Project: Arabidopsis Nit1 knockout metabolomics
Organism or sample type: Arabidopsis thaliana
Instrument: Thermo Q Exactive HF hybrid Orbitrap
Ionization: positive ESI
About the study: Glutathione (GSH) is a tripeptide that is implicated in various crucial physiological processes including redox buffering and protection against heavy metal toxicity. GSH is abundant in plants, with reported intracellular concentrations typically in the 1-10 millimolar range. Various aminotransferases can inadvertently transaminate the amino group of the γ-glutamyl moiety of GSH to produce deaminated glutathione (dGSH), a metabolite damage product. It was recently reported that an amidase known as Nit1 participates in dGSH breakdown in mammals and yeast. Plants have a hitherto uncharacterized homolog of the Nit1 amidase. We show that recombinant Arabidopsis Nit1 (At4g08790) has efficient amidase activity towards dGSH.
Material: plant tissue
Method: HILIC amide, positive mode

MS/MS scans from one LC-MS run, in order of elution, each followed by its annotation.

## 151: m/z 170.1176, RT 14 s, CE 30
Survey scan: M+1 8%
125.0962	100	C8H13O+
97.1013	96	C7H13+
107.0856	90	C8H11+
170.1173	87	C9H16NO2+ (precursor)
83.0856	66	C6H11+
135.0805	46	C9H11O+
124.1121	45	C8H14N+
142.1227	44	C8H16NO+
55.0546	32	C4H7+
79.0543	27	C6H7+
-> Ion formula C9H16NO2+; adduct and structure open. Estimated probability 1.00.

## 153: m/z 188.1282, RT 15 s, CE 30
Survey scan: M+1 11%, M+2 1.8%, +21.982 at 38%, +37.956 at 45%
170.1177	100	C9H16NO2+
125.0962	28	C8H13O+
107.0856	21	C8H11+
135.0805	21	C9H11O+
97.1013	19	C7H13+
142.1228	19	C8H16NO+
153.0911	19	C9H13O2+
124.1122	17	C8H14N+
83.0857	11	C6H11+
79.0543	6	C6H7+
-> Level 3: related to the [M+H]+ ion of Azelaic acid, O=C(O)CCCCCCCC(=O)O, with +HN -O (-0.9840 Da). Ion C9H18NO3+, neutral C9H17NO3. The link is tentative.

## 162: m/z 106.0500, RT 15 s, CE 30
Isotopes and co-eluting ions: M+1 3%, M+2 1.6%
60.0447	100	C2H6NO+
64.9274	44
88.0395	15	C3H6NO2+
-> Ion C3H8NO3+, likely [M+H]+ of C3H7NO3; structure open. Estimated probability 0.99.
Ranked candidates for C3H7NO3 [M+H]+: SERINE, NC(CO)C(=O)O (41%) | other (59%)

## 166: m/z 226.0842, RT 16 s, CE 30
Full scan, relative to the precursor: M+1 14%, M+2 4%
81.0698	100	C6H9+
64.9123	94
137.9758	93
67.0542	90	C5H7+
-> Ion C9H17KNO3+, likely [M+K]+ of C9H17NO3; structure open. Class: Fatty Acyls. This ion alone may not settle the call. Estimated probability 0.91.

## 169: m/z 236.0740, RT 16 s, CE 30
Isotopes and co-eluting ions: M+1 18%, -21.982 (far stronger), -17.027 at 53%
219.0478	100	C12H11O2S+
141.0005	15	C6H5O2S+
178.9967	8
142.0129	7
-> Ion formula C12H14NO2S+; adduct and structure open. Estimated probability 0.90.

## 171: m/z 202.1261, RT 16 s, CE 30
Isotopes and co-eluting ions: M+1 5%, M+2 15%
202.1262	100	C10H20NOS+ (precursor)
138.1278	39	C9H16N+ (piece *CCCCCCCCC#N)
93.0700	13	C7H9+
82.0650	5	C5H8N+ (piece *CCCCC#N)
121.1011	5	C9H13+
65.0056	5
96.0807	3	C6H10N+ (piece *CCCCCC#N)
81.0696	3	C6H9+
79.0541	2	C6H7+
95.0854	2	C7H11+
-> Putatively 9-methanesulfinylnonanenitrile (C10H19NOS, [M+H]+): CS(=O)CCCCCCCCC#N

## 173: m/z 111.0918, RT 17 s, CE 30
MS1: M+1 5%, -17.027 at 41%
111.0917	100	C6H11N2+ (precursor)
70.0654	12	C4H8N+
96.0681	3
68.0496	2	C4H6N+
55.0546	2	C4H7+
83.0602	2	C4H7N2+
83.0494	2
84.0808	2	C5H10N+
-> Ion formula C6H11N2+; adduct and structure open. Estimated probability 1.00.

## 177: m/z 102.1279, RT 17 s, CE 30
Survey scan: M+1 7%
102.1278	100	C6H16N+ (precursor)
74.0965	20	C4H12N+
58.0655	8	C3H8N+
72.0810	3	C4H10N+
56.0499	2
60.0811	1
-> Ion C6H16N+, likely [M+H]+ of C6H15N; structure open. Class: Organonitrogen compounds. Estimated probability 0.92.
Ranked candidates for C6H15N [M+H]+: Triethylamine, CCN(CC)CC (45%) | other (55%)

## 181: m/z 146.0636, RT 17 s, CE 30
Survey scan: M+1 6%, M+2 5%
146.0630	100	C6H12NOS+ (precursor)
55.0546	61	C4H7+
101.0418	60	C5H9S+
61.0108	58	C2H5S+
82.0650	55	C5H8N+
87.0263	44	C4H7S+
98.0597	43	C5H8NO+
81.0335	12	C5H5O+
129.0368	12	C6H9OS+
65.0056	12	CH5OS+
-> Ion formula C6H12NOS+; adduct and structure open. Estimated probability 1.00.

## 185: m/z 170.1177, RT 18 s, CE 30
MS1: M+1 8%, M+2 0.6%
97.1013	100	C7H13+
125.0963	99	C8H13O+
107.0856	80	C8H11+
170.1176	79	C9H16NO2+ (precursor)
83.0856	63	C6H11+
142.1229	45	C8H16NO+
135.0806	42	C9H11O+
124.1123	42	C8H14N+
55.0546	30	C4H7+
79.0543	29	C6H7+
-> Ion formula C9H16NO2+; adduct and structure open. Estimated probability 1.00.

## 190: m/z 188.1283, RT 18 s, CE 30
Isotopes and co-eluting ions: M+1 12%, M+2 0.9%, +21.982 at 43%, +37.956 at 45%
170.1177	100	C9H16NO2+
125.0962	28	C8H13O+
107.0856	22	C8H11+
142.1227	21	C8H16NO+
97.1013	21	C7H13+
135.0805	20	C9H11O+
153.0912	15	C9H13O2+
124.1123	15	C8H14N+
83.0856	9	C6H11+
79.0544	7	C6H7+
-> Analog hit: Azelaic acid | O=C(O)CCCCCCCC(=O)O | [M+H]+ | delta -0.9840 | +HN -O. That gives C9H17NO3 ([M+H]+). The scaffold is a hypothesis.

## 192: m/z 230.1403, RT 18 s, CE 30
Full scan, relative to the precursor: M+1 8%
230.1403	100	C12H16N5+ (precursor)
124.0866	5	C6H10N3+
148.0873	2	C8H10N3+
149.0824	2	C7H9N4+
220.1347	2
58.0654	1	C3H8N+
173.9098	1
-> Tentative composition C12H16N5+. Estimated probability 0.87.

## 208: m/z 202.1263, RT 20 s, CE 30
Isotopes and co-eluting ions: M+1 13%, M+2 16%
202.1264	100	C10H20NOS+ (precursor)
138.1279	38	C9H16N+
93.0700	17	C7H9+
121.1013	10	C9H13+
65.0056	7	CH5OS+
82.0651	7	C5H8N+
79.0545	6	C6H7+
96.0807	5	C6H10N+
95.0855	3	C7H11+
81.0699	3	C6H9+
-> 9-methanesulfinylnonanenitrile, C[S+]([O-])CCCCCCCCC#N or a close isomer (C10H19NOS, [M+H]+). Estimated probability 0.92.
Ranked candidates for C10H19NOS [M+H]+: 9-methanesulfinylnonanenitrile, C[S+]([O-])CCCCCCCCC#N (47%) | other (53%)

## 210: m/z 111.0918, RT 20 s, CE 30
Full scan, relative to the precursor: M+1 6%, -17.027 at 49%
111.0918	100	C6H11N2+ (precursor)
70.0654	11	C4H8N+
96.0685	5
68.0498	2	C4H6N+
83.0492	2
-> Ion formula C6H11N2+; adduct and structure open. Estimated probability 1.00.

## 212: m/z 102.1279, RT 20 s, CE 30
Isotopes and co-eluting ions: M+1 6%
102.1278	100	C6H16N+ (precursor)
74.0965	18	C4H12N+
58.0655	8	C3H8N+
72.0809	3	C4H10N+
56.0498	2
-> Ion C6H16N+, likely [M+H]+ of C6H15N; structure open. Estimated probability 0.92.
Ranked candidates for C6H15N [M+H]+: Triethylamine, CCN(CC)CC (45%) | other (55%)

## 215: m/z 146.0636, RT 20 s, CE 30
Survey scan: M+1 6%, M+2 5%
146.0636	100	C6H12NOS+ (precursor)
61.0110	62	C2H5S+
55.0545	59	C4H7+
82.0652	50	C5H8N+
101.0424	46	C5H9S+
87.0264	44	C4H7S+
98.0604	20	C5H8NO+
65.0058	18	CH5OS+
72.0448	10	C3H6NO+
129.0375	9	C6H9OS+
-> Ion formula C6H12NOS+; adduct and structure open. Estimated probability 1.00.

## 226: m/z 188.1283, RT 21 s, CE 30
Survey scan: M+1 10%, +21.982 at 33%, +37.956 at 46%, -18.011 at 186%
170.1177	100	C9H16NO2+
125.0963	27	C8H13O+
107.0856	21	C8H11+
142.1228	19	C8H16NO+
135.0806	18	C9H11O+
153.0913	18	C9H13O2+
97.1013	18	C7H13+
124.1123	12	C8H14N+
83.0856	8	C6H11+
79.0543	6	C6H7+
-> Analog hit: Azelaic acid | O=C(O)CCCCCCCC(=O)O | [M+H]+ | delta -0.9840 | +HN -O. Likely C9H17NO3, observed as [M+H]+. Most simply O replaced by NH (such as acid to amide), position undetermined. The scaffold is a hypothesis.

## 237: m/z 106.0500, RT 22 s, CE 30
60.0447	100	C2H6NO+
64.9275	57
88.0392	15	C3H6NO2+
-> Ion C3H8NO3+, likely [M+H]+ of C3H7NO3; structure open. Estimated probability 0.98.
Ranked candidates for C3H7NO3 [M+H]+: SERINE, NC(CO)C(=O)O (41%) | other (59%)

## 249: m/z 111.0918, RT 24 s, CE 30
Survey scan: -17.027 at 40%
111.0917	100	C6H11N2+ (precursor)
70.0653	11	C4H8N+
68.0499	3	C4H6N+
96.0682	2
55.0544	2	C4H7+
-> Ion formula C6H11N2+; adduct and structure open. Estimated probability 1.00.

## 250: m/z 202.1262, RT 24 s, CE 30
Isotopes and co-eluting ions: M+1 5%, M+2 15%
202.1262	100	C10H20NOS+ (precursor)
138.1280	34	C9H16N+ (piece *CCCCCCCCC#N)
93.0700	14	C7H9+
65.0058	7
121.1013	7	C9H13+
96.0807	5	C6H10N+ (piece *CCCCCC#N)
82.0652	3	C5H8N+ (piece *CCCCC#N)
139.0757	3
81.0700	2	C6H9+
79.0540	2	C6H7+
-> C10H19NOS, seen as [M+H]+. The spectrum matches 9-methanesulfinylnonanenitrile, CS(=O)CCCCCCCCC#N (MSI level 2).

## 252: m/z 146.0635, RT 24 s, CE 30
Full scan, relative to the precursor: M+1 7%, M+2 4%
146.0632	100	C6H12NOS+ (precursor)
61.0109	97	C2H5S+
55.0547	91	C4H7+
101.0420	80	C5H9S+
82.0653	76	C5H8N+
87.0263	62	C4H7S+
98.0600	61	C5H8NO+
65.0057	25	CH5OS+
129.0370	19	C6H9OS+
70.0651	17	C4H8N+
-> Ion formula C6H12NOS+; adduct and structure open. Estimated probability 1.00.

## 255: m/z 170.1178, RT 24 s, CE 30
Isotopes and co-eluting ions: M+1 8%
97.1013	100	C7H13+
125.0962	93	C8H13O+
170.1179	87	C9H16NO2+ (precursor)
107.0856	79	C8H11+
83.0856	60	C6H11+
142.1228	46	C8H16NO+
124.1122	44	C8H14N+
135.0805	43	C9H11O+
55.0546	32	C4H7+
79.0543	27	C6H7+
-> Ion formula C9H16NO2+; adduct and structure open. Estimated probability 1.00.

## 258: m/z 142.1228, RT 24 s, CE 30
70.0652	100	C4H8N+
97.1016	28	C7H13+
142.1227	27	C8H16NO+ (precursor)
96.0521	25
-> Ion formula C8H16NO+; adduct and structure open. Estimated probability 0.99.
Ranked candidates for C8H17NO2 [M+H-H2O]+: 2-aminooctanoic acid, CCCCCCC(N)C(=O)O (11%) | other (89%)

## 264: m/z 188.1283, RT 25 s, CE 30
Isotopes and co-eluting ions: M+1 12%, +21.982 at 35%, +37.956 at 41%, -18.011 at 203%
170.1177	100	C9H16NO2+
125.0963	29	C8H13O+
107.0856	22	C8H11+
142.1228	20	C8H16NO+
97.1012	18	C7H13+
153.0912	17	C9H13O2+
135.0806	17	C9H11O+
124.1124	16	C8H14N+
83.0857	10	C6H11+
79.0545	7	C6H7+
-> Level 3: related to the [M+H]+ ion of Azelaic acid, O=C(O)CCCCCCCC(=O)O, with +HN -O (-0.9840 Da). Likely C9H17NO3, observed as [M+H]+. Probably O replaced by NH (such as acid to amide); the site is not known. The formula is firmer than the structure.

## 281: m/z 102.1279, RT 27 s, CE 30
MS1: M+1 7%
102.1278	100	C6H16N+ (precursor)
74.0965	19	C4H12N+
58.0654	8	C3H8N+
72.0808	3	C4H10N+
56.0497	2
-> Ion C6H16N+, likely [M+H]+ of C6H15N; structure open. Class: Organonitrogen compounds. Estimated probability 0.92.
Ranked candidates for C6H15N [M+H]+: Triethylamine, CCN(CC)CC (45%) | other (55%)

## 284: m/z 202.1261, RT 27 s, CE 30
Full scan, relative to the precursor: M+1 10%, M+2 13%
202.1262	100	C10H20NOS+ (precursor)
138.1279	32	C9H16N+ (piece *CCCCCCCCC#N)
93.0700	16	C7H9+
121.1014	8	C9H13+
65.0058	7
82.0650	6	C5H8N+ (piece *CCCCC#N)
95.0855	5	C7H11+
96.0812	5	C6H10N+ (piece *CCCCCC#N)
81.0700	2	C6H9+
79.0543	2	C6H7+
-> [M+H]+, C10H19NOS, C(CCCCCCCC#N)S(C)=O, 9-methanesulfinylnonanenitrile [level 2]

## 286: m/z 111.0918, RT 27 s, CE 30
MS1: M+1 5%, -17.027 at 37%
111.0918	100	C6H11N2+ (precursor)
70.0654	11	C4H8N+
68.0497	3	C4H6N+
55.0546	2	C4H7+
84.0809	2	C5H10N+
96.0687	2
83.0493	2
74.0099	1
-> Ion formula C6H11N2+; adduct and structure open. Estimated probability 1.00.

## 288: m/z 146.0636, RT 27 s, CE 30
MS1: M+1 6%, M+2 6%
146.0634	100	C6H12NOS+ (precursor)
55.0546	80	C4H7+
61.0109	78	C2H5S+
98.0602	75	C5H8NO+
82.0651	67	C5H8N+
87.0264	49	C4H7S+
101.0422	32	C5H9S+
81.0333	25	C5H5O+
65.0059	21	CH5OS+
100.0751	14	C5H10NO+
-> Ion formula C6H12NOS+; adduct and structure open. Estimated probability 1.00.

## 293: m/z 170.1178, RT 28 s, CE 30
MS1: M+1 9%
125.0963	100	C8H13O+
97.1013	99	C7H13+
170.1177	88	C9H16NO2+ (precursor)
107.0856	82	C8H11+
83.0856	63	C6H11+
135.0805	44	C9H11O+
124.1123	43	C8H14N+
142.1229	41	C8H16NO+
55.0546	29	C4H7+
79.0543	27	C6H7+
-> Ion formula C9H16NO2+; adduct and structure open. Estimated probability 1.00.

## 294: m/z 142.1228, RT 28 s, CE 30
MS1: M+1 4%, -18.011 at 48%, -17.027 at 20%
70.0653	100	C4H8N+
142.1225	33	C8H16NO+ (precursor)
96.0524	30
97.1004	24	C7H13+
112.0522	23
127.0998	23
-> Ion formula C8H16NO+; adduct and structure open. Estimated probability 0.95.

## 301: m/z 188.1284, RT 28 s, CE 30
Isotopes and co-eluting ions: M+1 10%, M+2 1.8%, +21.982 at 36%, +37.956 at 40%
170.1177	100	C9H16NO2+
125.0964	30	C8H13O+
135.0805	20	C9H11O+
107.0857	19	C8H11+
97.1013	19	C7H13+
153.0912	19	C9H13O2+
142.1230	18	C8H16NO+
124.1123	16	C8H14N+
83.0857	10	C6H11+
152.1070	7	C9H14NO+
-> Ion C9H18NO3+, likely [M+H]+ of C9H17NO3; structure open. Estimated probability 0.98.
Ranked candidates for C9H17NO3 [M+H]+: 9-amino-9-oxononanoic acid, NC(=O)CCCCCCCC(=O)O (35%) | 8-amino-7-oxononanoic acid, CC(N)C(=O)CCCCCC(=O)O (7%) | 8-amino-2-methyl-8-oxooctanoic acid, CC(CCCCCC(N)=O)C(=O)O (5%) | other (53%)

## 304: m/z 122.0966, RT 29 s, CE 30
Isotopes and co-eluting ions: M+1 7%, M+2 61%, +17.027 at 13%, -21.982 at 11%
122.0966	100	C8H12N+ (precursor)
79.0543	2	C6H7+
81.0699	1	C6H9+
97.9119	1
-> Ion formula C8H12N+; adduct and structure open. Estimated probability 0.99.

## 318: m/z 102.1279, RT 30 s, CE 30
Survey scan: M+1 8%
102.1278	100	C6H16N+ (precursor)
74.0965	18	C4H12N+
58.0654	8	C3H8N+
72.0809	4	C4H10N+
56.0498	2
-> Ion C6H16N+, likely [M+H]+ of C6H15N; structure open. Class: Organonitrogen compounds. Estimated probability 0.92.
Ranked candidates for C6H15N [M+H]+: Triethylamine, CCN(CC)CC (45%) | other (55%)

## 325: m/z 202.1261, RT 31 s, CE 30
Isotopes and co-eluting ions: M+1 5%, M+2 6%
202.1263	100	C10H20NOS+ (precursor)
138.1279	38	C9H16N+
93.0702	14	C7H9+
121.1011	8	C9H13+
65.0057	7
96.0807	7	C6H10N+
79.0543	5	C6H7+
82.0654	4	C5H8N+
81.0698	2	C6H9+
95.0856	2	C7H11+
-> [M+H]+ of C10H19NOS. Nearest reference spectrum 9-methanesulfinylnonanenitrile, C(CCCCCCC#N)CS(C)=O; the fit is partial, so an isomer is as likely.

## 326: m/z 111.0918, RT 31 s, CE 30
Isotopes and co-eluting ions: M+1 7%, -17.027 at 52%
111.0918	100	C6H11N2+ (precursor)
70.0653	9	C4H8N+
96.0682	3
68.0497	3	C4H6N+
83.0490	2
55.0544	2	C4H7+
94.0289	1
54.0348	1	C3H4N+
88.8821	1
-> Ion formula C6H11N2+; adduct and structure open. Estimated probability 1.00.

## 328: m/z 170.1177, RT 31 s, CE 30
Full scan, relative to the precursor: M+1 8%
125.0962	100	C8H13O+
97.1013	94	C7H13+
170.1177	89	C9H16NO2+ (precursor)
107.0856	83	C8H11+
83.0856	64	C6H11+
135.0805	47	C9H11O+
142.1229	45	C8H16NO+
124.1122	45	C8H14N+
55.0546	31	C4H7+
153.0910	26	C9H13O2+
-> Ion formula C9H16NO2+; adduct and structure open. Estimated probability 1.00.

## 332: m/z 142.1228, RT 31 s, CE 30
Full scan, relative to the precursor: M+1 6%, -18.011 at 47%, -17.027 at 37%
70.0654	100	C4H8N+
96.0809	30	C6H10N+
113.9638	24
97.1017	22	C7H13+
114.0918	22	C6H12NO+
81.0134	19
68.8894	18
95.9537	18
-> Ion formula C8H16NO+; adduct and structure open. Estimated probability 0.99.

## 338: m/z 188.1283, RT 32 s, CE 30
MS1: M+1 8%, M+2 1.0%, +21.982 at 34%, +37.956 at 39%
170.1177	100	C9H16NO2+
125.0962	31	C8H13O+
107.0856	22	C8H11+
97.1014	20	C7H13+
142.1227	19	C8H16NO+
135.0805	18	C9H11O+
124.1123	17	C8H14N+
153.0911	17	C9H13O2+
83.0857	9	C6H11+
79.0545	7	C6H7+
-> Ion C9H18NO3+, likely [M+H]+ of C9H17NO3; structure open. Estimated probability 0.98.
Ranked candidates for C9H17NO3 [M+H]+: 9-amino-9-oxononanoic acid, NC(=O)CCCCCCCC(=O)O (35%) | 8-amino-7-oxononanoic acid, CC(N)C(=O)CCCCCC(=O)O (7%) | 8-amino-2-methyl-8-oxooctanoic acid, CC(CCCCCC(N)=O)C(=O)O (5%) | other (53%)
